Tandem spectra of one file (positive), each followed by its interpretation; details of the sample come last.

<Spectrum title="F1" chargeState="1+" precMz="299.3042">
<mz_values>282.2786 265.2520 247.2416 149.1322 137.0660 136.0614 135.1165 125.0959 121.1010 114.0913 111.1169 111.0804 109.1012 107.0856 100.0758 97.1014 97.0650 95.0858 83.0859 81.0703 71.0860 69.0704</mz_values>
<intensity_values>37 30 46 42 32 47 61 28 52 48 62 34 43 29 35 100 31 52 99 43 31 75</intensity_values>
<annotation>"C18H36NO+ (loss of NH3)" "" "" "C11H17+" "" "" "C10H15+" "C8H13O+" "C9H13+" "C6H12NO+" "C8H15+" "C7H11O+" "C8H13+" "C8H11+" "C5H10NO+" "C7H13+" "C6H9O+" "C7H11+" "C6H11+" "C6H9+" "C5H11+" "C5H9+"</annotation>
</Spectrum>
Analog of FA 18:1 amide; mass difference +17.0265, +H3N. (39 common, 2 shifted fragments) That gives C18H39N2O+. Likely change: ammonia added, most simply the ammonium adduct of the same compound. It comes off at 2.3 min. Collision energy 35.

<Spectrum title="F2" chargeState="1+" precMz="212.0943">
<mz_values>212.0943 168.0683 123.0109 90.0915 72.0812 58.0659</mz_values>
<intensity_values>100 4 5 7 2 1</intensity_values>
<annotation>"precursor" "C5H14NO3S+ (loss of C2H4O)" "C3H7O3S+ (loss of C4H11NO)" "C4H12NO+" "C4H10N+" "C3H8N+"</annotation>
</Spectrum>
The ion is C7H18NO4S+. It comes off at 3.3 min. Collision energy 35.

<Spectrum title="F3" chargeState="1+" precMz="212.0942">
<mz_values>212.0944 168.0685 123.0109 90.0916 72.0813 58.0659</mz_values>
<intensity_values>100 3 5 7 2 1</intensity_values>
<annotation>"precursor" "C5H14NO3S+ (loss of C2H4O)" "C3H7O3S+ (loss of C4H11NO)" "C4H12NO+" "C4H10N+" "C3H8N+"</annotation>
</Spectrum>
The ion is C7H18NO4S+. It comes off at 1.1 min. Collision energy 35.

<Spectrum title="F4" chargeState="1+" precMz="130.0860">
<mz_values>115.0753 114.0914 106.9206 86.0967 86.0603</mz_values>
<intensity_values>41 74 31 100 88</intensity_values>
<annotation>"" "" "" "C5H12N+ (loss of CO2)" "C4H8NO+ (loss of C2H4O)"</annotation>
</Spectrum>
The ion is C6H12NO2+. It comes off at 2.7 min. Collision energy 35.

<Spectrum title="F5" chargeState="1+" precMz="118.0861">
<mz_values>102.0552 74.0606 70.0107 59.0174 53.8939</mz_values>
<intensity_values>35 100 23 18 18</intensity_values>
<annotation>"C4H8NO2+ (loss of CH4)" "C3H8NO+ (loss of C2H4O)" "" "" ""</annotation>
</Spectrum>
The ion is C5H12NO2+. It comes off at 2.2 min. Collision energy 35.

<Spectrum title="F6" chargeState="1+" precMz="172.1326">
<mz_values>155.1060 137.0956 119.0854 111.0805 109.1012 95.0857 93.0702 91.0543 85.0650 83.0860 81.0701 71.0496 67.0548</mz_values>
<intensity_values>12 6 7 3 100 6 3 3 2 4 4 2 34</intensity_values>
<annotation>"C9H15O2+ (loss of NH3)" "C9H13O+ (loss of H2O + NH3)" "C9H11+ (loss of 2 H2O + NH3)" "" "C8H13+ (loss of CH5NO2)" "C7H11+ (loss of C2H7NO2)" "" "" "" "C6H11+ (loss of C3H7NO2)" "" "" "C5H7+"</annotation>
</Spectrum>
Ion C9H18NO2+, likely [M+NH4]+ of C9H14O2; structure open. It comes off at 3.2 min. Collision energy 35.

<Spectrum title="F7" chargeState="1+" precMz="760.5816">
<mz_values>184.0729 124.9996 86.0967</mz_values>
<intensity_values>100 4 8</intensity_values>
<annotation>"C5H15NO4P+" "" "C5H12N+"</annotation>
</Spectrum>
[M+H]+ of PC 34:1, C42H82NO8P (rule-based lipid annotation). It comes off at 2.3 min. Collision energy 35.

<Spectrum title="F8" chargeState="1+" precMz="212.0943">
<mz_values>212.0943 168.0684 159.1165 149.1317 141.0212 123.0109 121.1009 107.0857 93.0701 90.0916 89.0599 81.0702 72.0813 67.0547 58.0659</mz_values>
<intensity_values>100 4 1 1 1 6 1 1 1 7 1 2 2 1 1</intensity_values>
<annotation>"precursor" "C5H14NO3S+ (loss of C2H4O)" "" "" "C3H9O4S+ (loss of C4H9N)" "C3H7O3S+ (loss of C4H11NO)" "" "" "C7H9+" "C4H12NO+" "C4H9O2+" "C6H9+" "C4H10N+" "C5H7+" "C3H8N+"</annotation>
</Spectrum>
The ion is C7H18NO4S+. Class: Organic sulfonic acids and derivatives. It comes off at 2.1 min. Collision energy 35.

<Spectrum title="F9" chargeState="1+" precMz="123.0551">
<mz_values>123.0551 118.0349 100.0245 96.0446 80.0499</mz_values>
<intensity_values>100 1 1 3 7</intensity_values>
<annotation>"precursor" "" "" "C5H6NO+ (loss of HCN)" "C5H6N+ (loss of HNCO)"</annotation>
</Spectrum>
Nicotinamide, NC(=O)c1cccnc1; C6H6N2O, [M+H]+. No standard was run. It comes off at 3.2 min. Collision energy 35.
Structure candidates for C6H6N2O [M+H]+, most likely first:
- 90% Nicotinamide, NC(=O)c1cccnc1
- 4% Isonicotinamide, NC(=O)c1ccncc1
- 6% not listed

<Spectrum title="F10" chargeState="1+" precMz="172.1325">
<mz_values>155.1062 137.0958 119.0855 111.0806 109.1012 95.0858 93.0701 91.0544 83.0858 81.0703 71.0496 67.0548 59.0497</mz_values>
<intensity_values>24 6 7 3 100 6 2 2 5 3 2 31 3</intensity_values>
<annotation>"C9H15O2+ (loss of NH3)" "C9H13O+ (loss of H2O + NH3)" "C9H11+ (loss of 2 H2O + NH3)" "" "C8H13+ (loss of CH5NO2)" "C7H11+ (loss of C2H7NO2)" "" "" "C6H11+ (loss of C3H7NO2)" "" "" "C5H7+" ""</annotation>
</Spectrum>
Ion C9H18NO2+, likely [M+NH4]+ of C9H14O2; structure open. It comes off at 2.3 min. Collision energy 35.

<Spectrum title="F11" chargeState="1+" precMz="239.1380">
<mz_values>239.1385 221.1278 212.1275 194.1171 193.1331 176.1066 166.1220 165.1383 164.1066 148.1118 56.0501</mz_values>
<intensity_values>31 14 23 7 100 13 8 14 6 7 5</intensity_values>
<annotation>"precursor" "C12H17N2O2+ (loss of H2O)" "C11H18NO3+ (loss of HCN)" "C11H16NO2+ (loss of CH3NO)" "C11H17N2O+ (loss of CH2O2)" "C11H14NO+ (loss of CH5NO2)" "C10H16NO+ (loss of C2H3NO2)" "C10H17N2+ (loss of C2H2O3)" "C10H14NO+ (loss of C2H5NO2)" "C10H14N+ (loss of C2H5NO3)" "C3H6N+"</annotation>
</Spectrum>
The ion is C12H19N2O3+. Class: Carboxylic acids and derivatives. It comes off at 0.9 min. Collision energy 35.

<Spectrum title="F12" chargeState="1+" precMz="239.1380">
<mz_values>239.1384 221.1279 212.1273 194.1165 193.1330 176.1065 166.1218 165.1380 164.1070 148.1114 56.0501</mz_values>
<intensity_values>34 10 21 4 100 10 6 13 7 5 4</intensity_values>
<annotation>"precursor" "C12H17N2O2+ (loss of H2O)" "C11H18NO3+ (loss of HCN)" "C11H16NO2+ (loss of CH3NO)" "C11H17N2O+ (loss of CH2O2)" "C11H14NO+ (loss of CH5NO2)" "C10H16NO+ (loss of C2H3NO2)" "C10H17N2+ (loss of C2H2O3)" "C10H14NO+ (loss of C2H5NO2)" "C10H14N+ (loss of C2H5NO3)" ""</annotation>
</Spectrum>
The ion is C12H19N2O3+. Class: Carboxylic acids and derivatives. It comes off at 1.3 min. Collision energy 35.
Structure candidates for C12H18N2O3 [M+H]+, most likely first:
- 4% O=C(O)C1C2CNCC(C2)C2CCCC(=O)N21
- 4% 2-amino-6-(2-formyl-5-methylpyrrol-1-yl)hexanoic acid, Cc1ccc(C=O)n1CCCCC(N)C(=O)O (in silico)
- 3% O=C(O)C1CC2(CN1)CC1(CCCC1)NC2=O
- 89% not listed

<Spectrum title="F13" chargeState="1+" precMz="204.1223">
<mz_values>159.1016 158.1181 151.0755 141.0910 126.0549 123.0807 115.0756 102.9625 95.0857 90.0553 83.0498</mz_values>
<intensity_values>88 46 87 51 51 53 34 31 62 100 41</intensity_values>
<annotation>"C8H15O3+ (loss of CH3NO)" "C8H16NO2+ (loss of CH2O2)" "C9H11O2+ (loss of 2 H2O + NH3)" "C8H13O2+ (loss of CH5NO2)" "C6H8NO2+ (loss of C3H10O2)" "C8H11O+ (loss of CH7NO3)" "C6H11O2+ (loss of C3H7NO2)" "" "C7H11+" "C3H8NO2+" "C5H7O+"</annotation>
</Spectrum>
The ion is C9H18NO4+. It comes off at 3.2 min. Collision energy 35.

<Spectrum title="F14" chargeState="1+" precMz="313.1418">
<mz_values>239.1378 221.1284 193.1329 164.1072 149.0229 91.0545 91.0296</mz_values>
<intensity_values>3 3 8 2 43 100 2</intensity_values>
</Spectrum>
No confident match or formula. It comes off at 0.6 min. Collision energy 35.

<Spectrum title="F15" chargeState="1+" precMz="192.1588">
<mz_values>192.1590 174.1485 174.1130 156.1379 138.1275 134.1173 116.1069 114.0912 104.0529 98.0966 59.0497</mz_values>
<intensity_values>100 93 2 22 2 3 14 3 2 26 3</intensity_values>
<annotation>"precursor" "C9H20NO2+ (loss of H2O)" "" "C9H18NO+ (loss of 2 H2O)" "C9H16N+ (loss of 3 H2O)" "" "C6H14NO+ (loss of C3H8O2)" "C6H12NO+ (loss of C3H10O2)" "" "C6H12N+ (loss of C3H10O3)" "C3H7O+"</annotation>
</Spectrum>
Level 2: Triisopropanolamine | C9H21NO3 | [M+H]+ | CC(O)CN(CC(C)O)CC(C)O. It comes off at 2.7 min. Collision energy 35.

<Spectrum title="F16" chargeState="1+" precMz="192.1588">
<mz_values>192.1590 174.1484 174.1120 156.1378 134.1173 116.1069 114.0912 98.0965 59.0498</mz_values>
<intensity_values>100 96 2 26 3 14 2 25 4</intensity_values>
<annotation>"precursor" "C9H20NO2+ (loss of H2O)" "" "C9H18NO+ (loss of 2 H2O)" "" "C6H14NO+ (loss of C3H8O2)" "C6H12NO+ (loss of C3H10O2)" "C6H12N+ (loss of C3H10O3)" "C3H7O+"</annotation>
</Spectrum>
[M+H]+, C9H21NO3, CC(O)CN(CC(C)O)CC(C)O, Triisopropanolamine [level 2]. It comes off at 3.2 min. Collision energy 35.

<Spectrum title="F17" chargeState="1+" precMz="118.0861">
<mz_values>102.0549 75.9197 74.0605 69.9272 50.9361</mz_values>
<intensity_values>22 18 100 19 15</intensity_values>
<annotation>"C4H8NO2+ (loss of CH4)" "" "C3H8NO+ (loss of C2H4O)" "" ""</annotation>
</Spectrum>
The ion is C5H12NO2+. It comes off at 0.5 min. Collision energy 35.

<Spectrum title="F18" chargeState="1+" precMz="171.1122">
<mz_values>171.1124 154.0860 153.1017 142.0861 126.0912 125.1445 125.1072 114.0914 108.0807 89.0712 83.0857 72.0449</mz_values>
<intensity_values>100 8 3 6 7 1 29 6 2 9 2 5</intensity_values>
<annotation>"precursor" "C8H12NO2+ (loss of NH3)" "C8H13N2O+ (loss of H2O)" "C7H12NO2+ (loss of CH3N)" "C7H12NO+ (loss of CH3NO)" "" "C7H13N2+ (loss of CH2O2)" "C6H12NO+ (loss of C2H3NO)" "C7H10N+ (loss of CH5NO2)" "C3H9N2O+ (loss of C5H6O)" "C6H11+ (loss of C2H4N2O2)" "C3H6NO+ (loss of C5H9NO)"</annotation>
</Spectrum>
The ion is C8H15N2O2+. It comes off at 1.3 min. Collision energy 35.
Structure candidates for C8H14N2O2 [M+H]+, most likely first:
- 10% 1,5-diazecane-2,6-dione, O=C1CCCCNC(=O)CCN1
- 90% not listed

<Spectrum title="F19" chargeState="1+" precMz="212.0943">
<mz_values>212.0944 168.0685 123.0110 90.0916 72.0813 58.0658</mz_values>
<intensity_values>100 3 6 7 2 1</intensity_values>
<annotation>"precursor" "C5H14NO3S+ (loss of C2H4O)" "C3H7O3S+ (loss of C4H11NO)" "C4H12NO+" "C4H10N+" "C3H8N+"</annotation>
</Spectrum>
The ion is C7H18NO4S+. Class: Organic sulfonic acids and derivatives. It comes off at 2.5 min. Collision energy 35.

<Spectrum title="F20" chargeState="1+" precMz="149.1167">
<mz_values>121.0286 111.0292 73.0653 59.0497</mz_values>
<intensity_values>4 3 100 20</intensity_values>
<annotation>"" "" "C4H9O+ (loss of C3H8O2)" "C3H7O+ (loss of C4H10O2)"</annotation>
</Spectrum>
Ion C7H17O3+, likely [M+H]+ of C7H16O3; structure open. It comes off at 1.0 min. Collision energy 35.
Structure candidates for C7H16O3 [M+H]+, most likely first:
- 21% 1-(1-methoxypropan-2-yloxy)propan-2-ol, COCC(C)OCC(C)O
- 3% 2-(2-methoxypropoxy)propan-1-ol, COC(C)COC(C)CO
- 76% not listed

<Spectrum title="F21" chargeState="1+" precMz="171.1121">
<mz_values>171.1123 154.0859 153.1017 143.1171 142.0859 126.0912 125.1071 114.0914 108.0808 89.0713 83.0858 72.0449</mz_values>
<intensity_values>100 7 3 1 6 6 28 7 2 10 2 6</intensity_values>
<annotation>"precursor" "C8H12NO2+ (loss of NH3)" "C8H13N2O+ (loss of H2O)" "" "C7H12NO2+ (loss of CH3N)" "C7H12NO+ (loss of CH3NO)" "C7H13N2+ (loss of CH2O2)" "C6H12NO+ (loss of C2H3NO)" "C7H10N+ (loss of CH5NO2)" "C3H9N2O+ (loss of C5H6O)" "C6H11+ (loss of C2H4N2O2)" "C3H6NO+ (loss of C5H9NO)"</annotation>
</Spectrum>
The ion is C8H15N2O2+. It comes off at 0.9 min. Collision energy 35.
Structure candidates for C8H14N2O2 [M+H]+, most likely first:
- 10% 1,5-diazecane-2,6-dione, O=C1CCCCNC(=O)CCN1
- 90% not listed

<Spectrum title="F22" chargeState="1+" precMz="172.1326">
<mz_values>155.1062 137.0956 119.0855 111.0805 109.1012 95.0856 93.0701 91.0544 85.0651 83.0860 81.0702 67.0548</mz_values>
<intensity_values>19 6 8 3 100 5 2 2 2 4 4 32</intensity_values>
<annotation>"C9H15O2+ (loss of NH3)" "C9H13O+ (loss of H2O + NH3)" "C9H11+ (loss of 2 H2O + NH3)" "" "C8H13+ (loss of CH5NO2)" "C7H11+ (loss of C2H7NO2)" "" "" "" "C6H11+ (loss of C3H7NO2)" "C6H9+ (loss of C3H9NO2)" "C5H7+"</annotation>
</Spectrum>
Ion C9H18NO2+, likely [M+NH4]+ of C9H14O2; structure open. It comes off at 2.6 min. Collision energy 35.

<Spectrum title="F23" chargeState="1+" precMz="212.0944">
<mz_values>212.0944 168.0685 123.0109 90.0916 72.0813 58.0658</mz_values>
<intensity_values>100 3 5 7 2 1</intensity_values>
<annotation>"precursor" "C5H14NO3S+ (loss of C2H4O)" "C3H7O3S+ (loss of C4H11NO)" "C4H12NO+" "C4H10N+" "C3H8N+"</annotation>
</Spectrum>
The ion is C7H18NO4S+. It comes off at 3.0 min. Collision energy 35.

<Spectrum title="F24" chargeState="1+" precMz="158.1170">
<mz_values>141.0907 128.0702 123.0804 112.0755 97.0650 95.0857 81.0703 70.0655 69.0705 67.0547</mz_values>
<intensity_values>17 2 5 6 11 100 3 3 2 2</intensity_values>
<annotation>"C8H13O2+ (loss of NH3)" "" "C8H11O+ (loss of H2O + NH3)" "C6H10NO+ (loss of C2H6O)" "C6H9O+ (loss of C2H7NO)" "C7H11+ (loss of CH5NO2)" "" "" "" ""</annotation>
</Spectrum>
The ion is C8H16NO2+. It comes off at 3.1 min. Collision energy 35.

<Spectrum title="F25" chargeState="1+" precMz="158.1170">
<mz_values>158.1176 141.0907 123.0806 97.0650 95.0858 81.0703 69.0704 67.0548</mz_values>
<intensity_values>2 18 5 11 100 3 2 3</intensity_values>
<annotation>"precursor" "C8H13O2+ (loss of NH3)" "C8H11O+ (loss of H2O + NH3)" "C6H9O+ (loss of C2H7NO)" "C7H11+ (loss of CH5NO2)" "" "" ""</annotation>
</Spectrum>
The ion is C8H16NO2+. It comes off at 2.7 min. Collision energy 35.

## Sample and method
Sample origin: Mus musculus
MS platform: Thermo Q Exactive Orbitrap
Treatment: 13C-glucose infusion of dam for 3 hours
Genotype: wild type dam
Time: embryonic day 12
Health: normal pregnancy (euglycemic)
Material: fetal brain
Sample: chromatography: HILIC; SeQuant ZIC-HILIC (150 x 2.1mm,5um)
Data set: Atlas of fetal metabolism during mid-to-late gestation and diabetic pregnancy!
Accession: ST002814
